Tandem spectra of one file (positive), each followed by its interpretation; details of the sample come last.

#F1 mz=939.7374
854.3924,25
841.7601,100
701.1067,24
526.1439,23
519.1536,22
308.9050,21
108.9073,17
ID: Not annotated.

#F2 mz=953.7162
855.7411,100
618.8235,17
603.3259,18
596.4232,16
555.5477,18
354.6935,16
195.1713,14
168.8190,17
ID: No annotation.

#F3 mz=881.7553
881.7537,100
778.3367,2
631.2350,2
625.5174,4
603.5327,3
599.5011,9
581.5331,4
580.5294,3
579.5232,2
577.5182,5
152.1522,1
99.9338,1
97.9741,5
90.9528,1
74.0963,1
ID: Ion formula probably C55H102NaO6+.
Peak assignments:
577.5182 C37H69O4+
625.5174 C39H70NaO4+
881.7537 C55H102NaO6+ precursor

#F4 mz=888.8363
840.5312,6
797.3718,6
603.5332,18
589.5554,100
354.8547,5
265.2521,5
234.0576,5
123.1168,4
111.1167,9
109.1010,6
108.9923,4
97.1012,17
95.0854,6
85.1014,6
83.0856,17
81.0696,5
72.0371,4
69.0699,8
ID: Level 3: C57H106O5 | [M+NH4]+ | TG O-54:3 or isomer. Only the total of carbons and double bonds is known. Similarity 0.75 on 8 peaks.
Peak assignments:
81.0696 C6H9+
83.0856 C6H11+
85.1014 C6H13+
97.1012 C7H13+
111.1167 C8H15+
123.1168 C9H15+
265.2521 C18H33O+
589.5554 C39H73O3+
603.5332 C39H71O4+

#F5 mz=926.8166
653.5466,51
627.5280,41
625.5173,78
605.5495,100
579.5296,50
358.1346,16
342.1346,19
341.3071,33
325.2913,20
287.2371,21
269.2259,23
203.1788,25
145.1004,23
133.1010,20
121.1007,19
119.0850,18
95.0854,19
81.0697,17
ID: Composition C59H108NO6+; not identified further. (p = 0.99).
Peak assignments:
81.0697 C6H9+
95.0854 C7H11+
119.0850 C9H11+
121.1007 C9H13+
133.1010 C10H13+
145.1004 C11H13+
203.1788 C15H23+
269.2259 C20H29+
287.2371 C20H31O+
341.3071 C24H39N+•
605.5495 C39H73O4+
625.5173 C41H69O4+
653.5466 C43H73O4+

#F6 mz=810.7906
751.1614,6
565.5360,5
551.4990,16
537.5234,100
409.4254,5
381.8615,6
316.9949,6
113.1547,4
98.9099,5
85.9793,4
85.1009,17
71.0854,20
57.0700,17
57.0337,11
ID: Ion formula probably C51H104NO5+.
Peak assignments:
57.0337 C3H5O+
57.0700 C4H9+
71.0854 C5H11+
85.1009 C6H13+
537.5234 C35H69O3+

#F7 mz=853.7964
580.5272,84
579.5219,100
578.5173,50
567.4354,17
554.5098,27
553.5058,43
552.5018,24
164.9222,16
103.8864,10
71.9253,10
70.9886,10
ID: Composition C52H105N2O6+; not identified further. Another ion of the same compound would help confirm this. (p = 0.93).
Peak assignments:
580.5272 C36H70NO4+

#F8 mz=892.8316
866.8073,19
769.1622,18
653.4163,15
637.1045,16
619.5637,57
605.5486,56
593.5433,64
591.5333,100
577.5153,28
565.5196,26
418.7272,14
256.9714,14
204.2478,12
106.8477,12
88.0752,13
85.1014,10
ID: Composition C56H110NO6+; not identified further. Likely class: Glycerolipids. (p = 1.00).
Peak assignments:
85.1014 C6H13+
565.5196 C36H69O4+
577.5153 C37H69O4+
591.5333 C38H71O4+
605.5486 C39H73O4+
619.5637 C40H75O4+

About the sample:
Organism: Homo sapiens
MS platform: Thermo Q Exactive Orbitrap
Preparation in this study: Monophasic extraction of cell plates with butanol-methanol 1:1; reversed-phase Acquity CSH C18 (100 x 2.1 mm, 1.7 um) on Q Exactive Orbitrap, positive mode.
Sample: material: prostate cancer cells; strain: CWR22res; genotype: empty vector control; extract: butanol-methanol 1:1; condition: CWR22res_EV
Study: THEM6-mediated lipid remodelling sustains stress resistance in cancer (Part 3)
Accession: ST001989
